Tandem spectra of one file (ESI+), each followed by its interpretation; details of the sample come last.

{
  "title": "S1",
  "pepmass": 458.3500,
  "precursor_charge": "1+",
  "data": [[60.081, 26, "C3H10N+"], [67.055, 9, "C5H7+"], [81.070, 16, "C6H9+"], [85.029, 86, "C4H5O2+"], [95.086, 35, "C7H11+"], [109.102, 17, "C8H13+"], [121.102, 9, "C9H13+"], [126.021, 9], [213.163, 8], [458.349, 100, "C25H48NO6+ precursor"]]
}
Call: acylcarnitine; CAR 18:1;O2; C25H47NO6; [M+H]+. Observed at 276 s.

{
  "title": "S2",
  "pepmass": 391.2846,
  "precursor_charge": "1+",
  "data": [[81.070, 19, "C6H9+"], [105.070, 26, "C8H9+"], [133.101, 24, "C10H13+"], [145.101, 19, "C11H13+"], [147.117, 17, "C11H15+"], [159.117, 67, "C12H15+"], [161.133, 17, "C12H17+"], [337.253, 24, "C24H33O+ loss of 3 H2O"], [355.264, 100, "C24H35O2+ loss of 2 H2O"], [373.274, 41, "C24H37O3+ loss of H2O"]]
}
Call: Likely formula C24H38O4 ([M+H]+, ion C24H39O4+). Class: Steroids and steroid derivatives. Confidence 0.81. Observed at 277 s.
Ranked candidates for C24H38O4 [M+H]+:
  CC(CCC(=O)O)C1CCC2C3CC(=O)C4CC(O)CCC4(C)C3CCC12C: 0.09
  3beta,7beta-Dihydroxychol-5-en-24-oic Acid, CC(CCC(=O)O)C1CCC2C3C(O)C=C4CC(O)CCC4(C)C3CCC12C: 0.05
  not listed: 0.86

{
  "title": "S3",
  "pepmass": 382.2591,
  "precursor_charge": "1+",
  "data": [[60.081, 26, "C3H10N+"], [81.070, 15, "C6H9+"], [85.029, 59, "C4H5O2+"], [95.086, 16, "C7H11+"], [119.086, 11, "C9H11+"], [135.117, 11, "C10H15+"], [161.133, 24, "C12H17+"], [232.118, 100, "C10H18NO5+ loss of C11H18"], [257.191, 12, "C18H25O+ loss of C3H11NO4"], [382.259, 82, "C21H36NO5+ precursor"]]
}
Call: Fragments are those of a acylcarnitine. Mass fits CAR 14:3;O, C21H35NO5, as [M+H]+. Observed at 278 s.

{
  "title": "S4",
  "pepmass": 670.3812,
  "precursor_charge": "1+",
  "data": [[60.081, 26, "C3H10N+"], [70.065, 8, "C4H8N+"], [85.029, 100, "C4H5O2+"], [86.097, 21, "C5H12N+"], [123.044, 62, "C7H7O2+"], [126.022, 6], [162.055, 18, "C9H8NO2+"], [208.062, 8], [333.242, 32, "C21H33O3+"], [494.350, 80, "C28H48NO6+ loss of C6H8O6"]]
}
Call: Likely formula C34H55NO12 ([M+H]+, ion C34H56NO12+). Class: Fatty Acyls. Confidence 0.91. Observed at 282 s.
Ranked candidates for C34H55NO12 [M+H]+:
  C[N+](C)(C)CC(CC(=O)[O-])OC(=O)CCCCCCCCCCCCCCc1cc(O)cc(OC2OC(C(=O)O)C(O)C(O)C2O)c1 (in silico): 0.22
  not listed: 0.78

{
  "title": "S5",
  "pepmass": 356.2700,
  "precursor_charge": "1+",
  "data": [[81.070, 41, "C6H9+"], [105.070, 37, "C8H9+"], [133.101, 38, "C10H13+"], [135.117, 36, "C10H15+"], [145.101, 42, "C11H13+"], [147.117, 36, "C11H15+"], [159.117, 99, "C12H15+ loss of C10H19N3O"], [161.133, 43, "C12H17+ loss of C10H17N3O"], [199.148, 37, "C15H19+ loss of C7H15N3O"], [356.268, 100, "C22H34N3O+ precursor"]]
}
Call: Level 4: C22H34N3O+. Observed at 284 s.

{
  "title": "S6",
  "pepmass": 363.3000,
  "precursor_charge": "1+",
  "data": [[69.070, 34, "C5H9+"], [70.066, 49, "C4H8N+"], [72.081, 73, "C4H10N+"], [163.076, 22, "C10H11O2+"], [231.139, 11], [275.201, 11, "C18H27O2+ loss of C4H12N2"], [292.227, 37, "C18H30NO2+ loss of C4H9N"], [345.291, 11, "C22H37N2O+ loss of H2O"], [346.275, 49, "C22H36NO2+ loss of NH3"], [363.302, 100, "C22H39N2O2+ precursor"]]
}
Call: Likely formula C22H38N2O2 ([M+H]+, ion C22H39N2O2+). Confidence 0.78. Observed at 286 s.

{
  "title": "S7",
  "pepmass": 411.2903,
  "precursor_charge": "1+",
  "data": [[81.070, 32, "C6H9+"], [95.086, 37, "C7H11+"], [121.101, 27, "C9H13+"], [145.102, 28, "C11H13+"], [147.117, 36, "C11H15+"], [159.117, 43, "C12H15+"], [161.133, 33, "C12H17+"], [173.133, 27, "C13H17+"], [393.280, 27, "C27H37O2+ loss of H2O"], [411.288, 100, "C27H39O3+ precursor"]]
}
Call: Ion formula C27H39O3+; adduct and structure open. Confidence 1.00. Observed at 289 s.

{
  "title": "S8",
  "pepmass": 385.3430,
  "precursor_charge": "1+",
  "data": [[72.081, 63, "C4H10N+"], [81.070, 9, "C6H9+"], [95.086, 10, "C7H11+"], [107.086, 6, "C8H11+"], [121.101, 8, "C9H13+"], [350.306, 81, "C22H40NO2+ loss of H2O + NH3"], [351.309, 7], [367.333, 100, "C22H43N2O2+ loss of H2O"], [368.339, 9], [385.344, 33, "C22H45N2O3+ precursor"]]
}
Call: Likely formula C22H44N2O3 ([M+H]+, ion C22H45N2O3+). Confidence 0.98. Observed at 289 s.

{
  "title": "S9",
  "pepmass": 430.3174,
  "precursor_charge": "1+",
  "data": [[60.081, 22, "C3H10N+"], [81.070, 9, "C6H9+"], [85.029, 100, "C4H5O2+"], [95.086, 13, "C7H11+"], [109.101, 7, "C8H13+"], [121.101, 7, "C9H13+"], [144.102, 7, "C7H14NO2+"], [205.195, 6, "C15H25+"], [287.222, 29, "C16H31O4+ loss of C7H13NO2"], [430.315, 87, "C23H44NO6+ precursor"]]
}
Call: [M+H]+ of CAR 16:1;O2, C23H43NO6 (rule-based lipid annotation). Observed at 292 s.

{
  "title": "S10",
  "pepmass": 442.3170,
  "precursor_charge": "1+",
  "data": [[60.081, 24, "C3H10N+"], [84.045, 48, "C4H6NO+"], [85.029, 97, "C4H5O2+"], [121.101, 27, "C9H13+"], [130.050, 92, "C5H8NO3+"], [135.117, 17, "C10H15+"], [184.074, 23, "C9H12O4+•"], [263.201, 26, "C17H27O2+ loss of C7H17NO4"], [277.218, 20, "C18H29O2+ loss of C6H15NO4"], [442.319, 100, "C24H44NO6+ precursor"]]
}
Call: Fragments are those of a acylcarnitine. Mass fits CAR 17:2;O2, C24H43NO6, as [M+H]+. Observed at 292 s.

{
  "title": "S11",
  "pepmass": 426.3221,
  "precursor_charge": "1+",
  "data": [[145.101, 4, "C11H13+"], [159.117, 5, "C12H15+"], [199.148, 4, "C15H19+"], [213.164, 8, "C16H21+"], [245.154, 6], [319.242, 5], [337.253, 6, "C24H33O+ loss of H11NO4"], [355.264, 100, "C24H35O2+ loss of H9NO3"], [356.267, 12], [373.275, 26, "C24H37O3+ loss of 2 H2O + NH3"]]
}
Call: [M+NH4]+ of cholic acid (C24H40O5); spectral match. CC(CCC(=O)O)C1CCC2C3C(O)CC4CC(O)CCC4(C)C3CC(O)C12C. Observed at 294 s.

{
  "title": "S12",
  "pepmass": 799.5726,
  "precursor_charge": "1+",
  "data": [[159.117, 5, "C12H15+"], [213.164, 7, "C16H21+"], [227.179, 4], [245.154, 6, "C16H21O2+"], [319.242, 5, "C24H31+"], [337.253, 6, "C24H33O+"], [355.264, 100, "C24H35O2+"], [356.267, 12], [373.274, 30, "C24H37O3+"], [374.278, 4]]
}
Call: Ion formula C48H79O9+; adduct and structure open. This ion alone may not settle the call. Confidence 0.96. Observed at 295 s.

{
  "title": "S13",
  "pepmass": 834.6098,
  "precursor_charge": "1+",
  "data": [[70.066, 8, "C4H8N+"], [72.081, 8, "C4H10N+"], [86.097, 10, "C5H12N+"], [120.081, 6, "C8H10N+"], [337.253, 7, "C24H33O+"], [355.264, 100, "C24H35O2+"], [356.267, 11], [373.275, 56, "C24H37O3+"], [374.277, 6], [426.321, 10, "C24H44NO5+"]]
}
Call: Ion formula C48H84NO10+; adduct and structure open. This ion alone may not settle the call. Confidence 0.97. Observed at 295 s.

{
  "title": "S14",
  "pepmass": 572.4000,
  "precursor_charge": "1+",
  "data": [[59.050, 79, "C3H7O+"], [86.097, 8], [103.076, 16, "C5H11O2+"], [117.091, 8, "C6H13O2+"], [131.070, 100, "C6H11O3+"], [189.113, 3]]
}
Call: Likely formula C27H54O11 ([M+NH4]+, ion C27H58NO11+). Confidence 0.98. Observed at 297 s.
Ranked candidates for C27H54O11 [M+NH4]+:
  CC(O)COC(C)COC(C)COC(C)COC(C)COC(C)COC(C)COC(C)COC(C)C(=O)O (in silico): 0.10
  CC(O)COC(C)COC(C)COC(C)C(=O)OC(C)COC(C)COC(C)COC(C)COC(C)CO: 0.08
  CC(O)COC(C)COC(C)COC(C)COC(C)COC(C)COC(C)COC(C)COCCC(=O)O: 0.07
  not listed: 0.75

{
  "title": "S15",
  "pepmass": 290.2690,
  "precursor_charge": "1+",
  "data": [[56.050, 5, "C3H6N+"], [57.070, 3, "C4H9+"], [58.066, 4, "C3H8N+"], [74.060, 8, "C3H8NO+"], [88.076, 10, "C4H10NO+"], [118.086, 3, "C5H12NO2+ loss of C11H24O"], [122.081, 7, "C4H12NO3+ loss of C12H24"], [242.248, 40, "C15H32NO+ loss of CH4O2"], [272.259, 3, "C16H34NO2+ loss of H2O"], [290.269, 100, "C16H36NO3+ precursor"]]
}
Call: Likely formula C16H35NO3 ([M+H]+, ion C16H36NO3+). Class: Organonitrogen compounds. Confidence 0.90. Observed at 299 s.
Ranked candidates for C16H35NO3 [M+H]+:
  N,N-bis(2-hydroxyethyl)dodecan-1-amine oxide, CCCCCCCCCCCC[N+]([O-])(CCO)CCO: 0.49
  not listed: 0.51

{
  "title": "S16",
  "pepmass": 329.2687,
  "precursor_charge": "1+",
  "data": [[67.055, 23, "C5H7+"], [69.070, 16, "C5H9+"], [81.070, 52, "C6H9+"], [95.086, 58, "C7H11+"], [109.101, 43, "C8H13+"], [121.101, 18, "C9H13+"], [123.117, 22, "C9H15+"], [135.117, 21, "C10H15+ loss of C9H22O4"], [261.222, 39], [279.232, 100, "C18H31O2+ loss of CH6O2"]]
}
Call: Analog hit: FA 18:1;O methyl ester | [M+H-H2O]+ | delta +34.0055 | +H2O2. (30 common, 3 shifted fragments) Ion formula C19H37O4+. The scaffold is a hypothesis. Observed at 301 s.

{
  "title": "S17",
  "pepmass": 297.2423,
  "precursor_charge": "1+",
  "data": [[67.055, 37, "C5H7+"], [69.070, 26, "C5H9+"], [81.070, 67, "C6H9+"], [95.086, 75, "C7H11+"], [109.101, 46, "C8H13+ loss of C10H20O3"], [121.102, 27, "C9H13+ loss of C9H20O3"], [123.117, 25, "C9H15+ loss of C9H18O3"], [135.117, 25, "C10H15+ loss of C8H18O3"], [261.222, 44, "C18H29O+ loss of 2 H2O"], [279.232, 100, "C18H31O2+ loss of H2O"]]
}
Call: Ion formula C18H33O3+; adduct and structure open. Confidence 1.00. Observed at 301 s.

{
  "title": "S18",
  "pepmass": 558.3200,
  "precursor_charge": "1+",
  "data": [[86.097, 39, "C5H12N+"], [104.107, 100, "C5H14NO+"], [146.982, 29, "C2H5NaO4P+"], [184.073, 9], [375.251, 12, "C21H36NaO4+ loss of C5H14NO4P"], [428.286, 6], [499.246, 46, "C23H41NaO8P+ loss of C3H9N"], [558.319, 8, "C26H50NNaO8P+ precursor"]]
}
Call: Likely formula C26H50NO8P ([M+Na]+, ion C26H50NNaO8P+). Class: Glycerophospholipids. Confidence 0.98. Observed at 302 s.

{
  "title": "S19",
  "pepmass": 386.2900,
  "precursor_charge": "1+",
  "data": [[60.081, 8, "C3H10N+"], [67.055, 9, "C5H7+"], [81.070, 18, "C6H9+"], [83.086, 8, "C6H11+"], [95.086, 52, "C7H11+"], [105.070, 100, "C8H9+"], [109.102, 55, "C8H13+"], [165.164, 17, "C12H21+"], [183.175, 20, "C12H23O+"], [386.291, 94, "C21H40NO5+ precursor"]]
}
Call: Ion formula C21H40NO5+; adduct and structure open. Confidence 0.93. Observed at 303 s.

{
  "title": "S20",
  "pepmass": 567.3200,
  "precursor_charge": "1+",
  "data": [[70.066, 80, "C4H8N+"], [81.070, 33, "C6H9+"], [86.097, 18, "C5H12N+"], [127.087, 100, "C6H11N2O+"], [155.082, 83, "C7H11N2O2+"], [162.023, 15, "C5H8NO3S+"], [191.048, 8, "C6H11N2O3S+"], [209.060, 8], [242.115, 35, "C10H16N3O4+"], [363.134, 22, "C13H23N4O6S+"]]
}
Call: Likely formula C28H46N4O6S ([M+H]+, ion C28H47N4O6S+). Class: Polypeptides. Confidence 0.92. Observed at 305 s.
Ranked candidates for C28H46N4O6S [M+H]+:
  CC(C)=CCCC(C)=CCCC(C)=CCSCC(NC(=O)C(CO)NC(=O)C1CCCN1C(=O)CN)C(=O)O (in silico): 0.18
  not listed: 0.82

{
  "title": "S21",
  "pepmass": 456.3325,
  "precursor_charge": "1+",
  "data": [[60.081, 30, "C3H10N+"], [81.070, 9, "C6H9+"], [85.029, 100, "C4H5O2+"], [93.070, 8, "C7H9+"], [95.086, 9, "C7H11+"], [121.101, 23, "C9H13+"], [135.117, 15, "C10H15+"], [144.102, 8, "C7H14NO2+"], [277.217, 17, "C18H29O2+ loss of C7H17NO4"], [456.333, 95, "C25H46NO6+ precursor"]]
}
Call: [M+H]+ of CAR 18:2;O2, C25H45NO6 (rule-based lipid annotation). Observed at 306 s.

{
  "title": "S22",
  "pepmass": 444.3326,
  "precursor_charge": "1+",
  "data": [[60.081, 11, "C3H10N+"], [81.070, 9, "C6H9+"], [85.029, 100, "C4H5O2+"], [95.086, 20, "C7H11+"], [109.101, 9, "C8H13+"], [135.117, 7, "C10H15+"], [144.102, 9, "C7H14NO2+"], [301.237, 24, "C17H33O4+ loss of C7H13NO2"], [409.185, 8], [444.331, 74, "C24H46NO6+ precursor"]]
}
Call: Fragments are those of a acylcarnitine. Mass fits CAR 17:1;O2, C24H45NO6, as [M+H]+. Observed at 307 s.

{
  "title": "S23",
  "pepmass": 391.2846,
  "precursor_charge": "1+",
  "data": [[95.086, 10, "C7H11+"], [109.101, 16, "C8H13+"], [147.117, 15, "C11H15+"], [149.024, 30, "C8H5O3+"], [159.117, 10, "C12H15+"], [213.164, 10, "C16H21+ loss of C8H18O4"], [309.258, 23, "C23H33+ loss of CH6O4"], [337.254, 27, "C24H33O+ loss of 3 H2O"], [355.264, 100, "C24H35O2+ loss of 2 H2O"], [356.267, 17]]
}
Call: Ion formula C24H39O4+; adduct and structure open. Confidence 1.00. Observed at 307 s.

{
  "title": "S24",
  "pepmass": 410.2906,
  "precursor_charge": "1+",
  "data": [[60.081, 17, "C3H10N+"], [67.055, 26, "C5H7+"], [81.070, 12, "C6H9+"], [85.029, 17, "C4H5O2+"], [95.086, 10, "C7H11+"], [109.101, 30, "C8H13+"], [119.086, 20, "C9H11+"], [133.101, 18, "C10H13+"], [189.164, 30, "C14H21+"], [410.292, 100, "C23H40NO5+ precursor"]]
}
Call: [M+H]+ of CAR 16:3;O, C23H39NO5 (rule-based lipid annotation). Observed at 307 s.

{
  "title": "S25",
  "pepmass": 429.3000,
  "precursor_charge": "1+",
  "data": [[93.070, 13, "C7H9+"], [95.086, 25, "C7H11+"], [97.065, 37, "C6H9O+"], [107.086, 14, "C8H11+"], [119.086, 14, "C9H11+"], [159.117, 21, "C12H15+"], [251.180, 28, "C19H23+ loss of C8H18O4"], [393.281, 22, "C27H37O2+ loss of 2 H2O"], [411.290, 28, "C27H39O3+ loss of H2O"], [429.301, 100, "C27H41O4+ precursor"]]
}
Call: The ion is best explained as C27H41O4+. Observed at 309 s.

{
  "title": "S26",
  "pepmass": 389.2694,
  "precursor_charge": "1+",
  "data": [[95.086, 17, "C7H11+"], [97.065, 100, "C6H9O+"], [157.101, 22, "C12H13+"], [159.117, 31, "C12H15+"], [163.112, 18, "C11H15O+"], [177.128, 44, "C12H17O+"], [335.237, 57, "C24H31O+ loss of 3 H2O"], [353.248, 98, "C24H33O2+ loss of 2 H2O"], [371.259, 50, "C24H35O3+ loss of H2O"], [389.270, 57, "C24H37O4+ precursor"]]
}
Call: Ion formula C24H37O4+; adduct and structure open. Confidence 1.00. Observed at 310 s.

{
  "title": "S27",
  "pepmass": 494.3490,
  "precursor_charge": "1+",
  "data": [[60.081, 17, "C3H10N+"], [85.029, 100, "C4H5O2+"], [123.044, 57, "C7H7O2+"], [126.022, 3], [144.102, 4], [333.243, 34, "C21H33O3+ loss of C7H15NO3"], [494.348, 61, "C28H48NO6+ precursor"]]
}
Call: Fragments are those of a acylcarnitine. Mass fits CAR 21:4;O2, C28H47NO6, as [M+H]+. Observed at 311 s.

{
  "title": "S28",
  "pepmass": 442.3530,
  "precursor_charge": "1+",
  "data": [[60.081, 17, "C3H10N+"], [69.070, 5, "C5H9+"], [81.070, 5, "C6H9+"], [83.086, 5, "C6H11+"], [85.029, 100, "C4H5O2+"], [95.086, 4, "C7H11+"], [97.101, 5, "C7H13+"], [144.102, 4, "C7H14NO2+"], [442.355, 54, "C25H48NO5+ precursor"]]
}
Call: CAR 18:1;O, C25H47NO5, [M+H]+; acylcarnitine by its class-specific fragments. The places of the oxygens and of any double bond are not determined. Observed at 312 s.

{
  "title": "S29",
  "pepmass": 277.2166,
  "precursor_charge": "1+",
  "data": [[69.070, 17, "C5H9+"], [79.055, 24, "C6H7+ loss of C12H22O2"], [81.070, 23, "C6H9+ loss of C12H20O2"], [93.070, 53, "C7H9+ loss of C11H20O2"], [95.086, 30, "C7H11+ loss of C11H18O2"], [107.086, 30, "C8H11+ loss of C10H18O2"], [121.101, 32, "C9H13+ loss of C9H16O2"], [135.117, 36, "C10H15+ loss of C8H14O2"], [149.133, 24, "C11H17+ loss of C7H12O2"], [277.216, 100, "C18H29O2+ precursor"]]
}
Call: Ion formula C18H29O2+; adduct and structure open. Class: Fatty Acyls. May be an in-source fragment. Confidence 1.00. Observed at 314 s.

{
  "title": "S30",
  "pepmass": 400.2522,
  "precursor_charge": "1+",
  "data": [[67.055, 22, "C5H7+"], [81.070, 27, "C6H9+"], [93.070, 26, "C7H9+"], [95.086, 45, "C7H11+"], [132.012, 29, "C4H6NO2S+"], [336.237, 38, "C20H34NOS+ loss of CH2O2 + H2O"], [354.247, 32, "C20H36NO2S+ loss of CH2O2"], [381.384, 22], [382.243, 59, "C21H36NO3S+ loss of H2O"], [400.253, 100, "C21H38NO4S+ precursor"]]
}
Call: Ion formula C21H38NO4S+; adduct and structure open. Confidence 0.98. Observed at 320 s.

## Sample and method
Organism or sample type: Mus musculus
MS platform: Q Exactive
Study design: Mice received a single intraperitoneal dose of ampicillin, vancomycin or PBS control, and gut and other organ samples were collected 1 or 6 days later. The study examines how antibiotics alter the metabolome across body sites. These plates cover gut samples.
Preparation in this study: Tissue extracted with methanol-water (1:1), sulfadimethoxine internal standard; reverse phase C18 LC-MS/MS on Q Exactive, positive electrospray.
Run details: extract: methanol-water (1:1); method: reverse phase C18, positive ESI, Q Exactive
Data set: ABX 3D Mouse Plates 1-16
